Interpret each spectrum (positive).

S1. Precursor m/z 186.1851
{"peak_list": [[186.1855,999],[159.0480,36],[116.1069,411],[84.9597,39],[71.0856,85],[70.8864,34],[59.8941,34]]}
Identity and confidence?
C11H24NO+; most likely C11H23NO as [M+H]+. No structure assigned. RT = 6.6 min.
Peak assignments: 186.1855 = C11H24NO+ (precursor) | 116.1069 = C6H14NO+ (C5H10 lost) | 71.0856 = C5H11+
Structure candidates for C11H23NO [M+H]+, most likely first: 0.12 CCC(C)CNC(=O)C(C)C(C)C (in silico) | 0.08 N-[(2S)-2-methylbutyl]hexanamide, CCCCCC(=O)NCC(C)CC | 0.08 3-methyl-N-(2-methylbutyl)pentanamide, CCC(C)CNC(=O)CC(C)CC | 0.07 N-pentylhexanamide, CCCCCNC(=O)CCCCC | 0.65 something else

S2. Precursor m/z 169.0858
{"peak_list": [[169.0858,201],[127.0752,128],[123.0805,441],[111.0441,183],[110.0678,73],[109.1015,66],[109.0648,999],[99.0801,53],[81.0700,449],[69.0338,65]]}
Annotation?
C9H13O3+; most likely C9H12O3 as [M+H]+. No structure assigned. RT = 6.8 min.
Peak assignments: 169.0858 = C9H13O3+ (precursor) | 127.0752 = C7H11O2+ (C2H2O lost) | 123.0805 = C8H11O+ (CH2O2 lost) | 111.0441 = C6H7O2+ (C3H6O lost) | 109.0648 = C7H9O+ (C2H4O2 lost) | 99.0801 = C6H11O+ (C3H2O2 lost) | 81.0700 = C6H9+ (C3H4O3 lost) | 69.0338 = C4H5O+
Structure candidates for C9H12O3 [M+H]+, most likely first: 0.40 3-methyl-2-(3-oxobutyl)-2H-furan-5-one, CC(=O)CCC1OC(=O)C=C1C | 0.10 3,5-dimethyl-5-(2-oxopropyl)furan-2-one, CC(=O)CC1(C)C=C(C)C(=O)O1 | 0.05 CC(=O)CCC1=C(C)COC1=O (in silico) | 0.45 something else

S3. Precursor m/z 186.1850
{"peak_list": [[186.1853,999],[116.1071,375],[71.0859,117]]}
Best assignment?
C11H24NO+; most likely C11H23NO as [M+H]+. No structure assigned. RT = 7.1 min.
Peak assignments: 186.1853 = C11H24NO+ (precursor) | 116.1071 = C6H14NO+ (C5H10 lost) | 71.0859 = C5H11+

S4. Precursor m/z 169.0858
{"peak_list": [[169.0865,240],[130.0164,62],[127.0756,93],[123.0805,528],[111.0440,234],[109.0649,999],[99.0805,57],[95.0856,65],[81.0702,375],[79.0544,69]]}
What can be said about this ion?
C9H13O3+; most likely C9H12O3 as [M+H]+. No structure assigned. RT = 7.3 min.
Peak assignments: 169.0865 = C9H13O3+ (precursor) | 127.0756 = C7H11O2+ (C2H2O lost) | 123.0805 = C8H11O+ (CH2O2 lost) | 111.0440 = C6H7O2+ (C3H6O lost) | 109.0649 = C7H9O+ (C2H4O2 lost) | 99.0805 = C6H11O+ (C3H2O2 lost) | 95.0856 = C7H11+ (C2H2O3 lost) | 81.0702 = C6H9+ (C3H4O3 lost) | 79.0544 = C6H7+ (C3H6O3 lost)
Structure candidates for C9H12O3 [M+H]+, most likely first: 0.40 3-methyl-2-(3-oxobutyl)-2H-furan-5-one, CC(=O)CCC1OC(=O)C=C1C | 0.10 3,5-dimethyl-5-(2-oxopropyl)furan-2-one, CC(=O)CC1(C)C=C(C)C(=O)O1 | 0.05 CC(=O)CCC1=C(C)COC1=O (in silico) | 0.45 something else

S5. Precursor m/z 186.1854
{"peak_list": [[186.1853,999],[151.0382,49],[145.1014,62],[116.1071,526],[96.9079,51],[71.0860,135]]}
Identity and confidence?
C11H24NO+; most likely C11H23NO as [M+H]+. No structure assigned. RT = 7.6 min.
Peak assignments: 186.1853 = C11H24NO+ (precursor) | 116.1071 = C6H14NO+ (C5H10 lost) | 71.0860 = C5H11+

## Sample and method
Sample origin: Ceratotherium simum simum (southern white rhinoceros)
Instrument: Q Exactive
Study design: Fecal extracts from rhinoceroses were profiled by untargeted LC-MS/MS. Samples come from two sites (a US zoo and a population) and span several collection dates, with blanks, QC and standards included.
Latitude and longitude as deposited: 32.88 N, 117.23 W
Material: feces
Extract: methanol-water (1:1)
Method: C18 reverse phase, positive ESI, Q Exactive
Sex: female
Setting: zoo
Health: healthy
Study: SD Zoo - Rhino fecal samples 2019
Tags: Rhino, fecal
Accession: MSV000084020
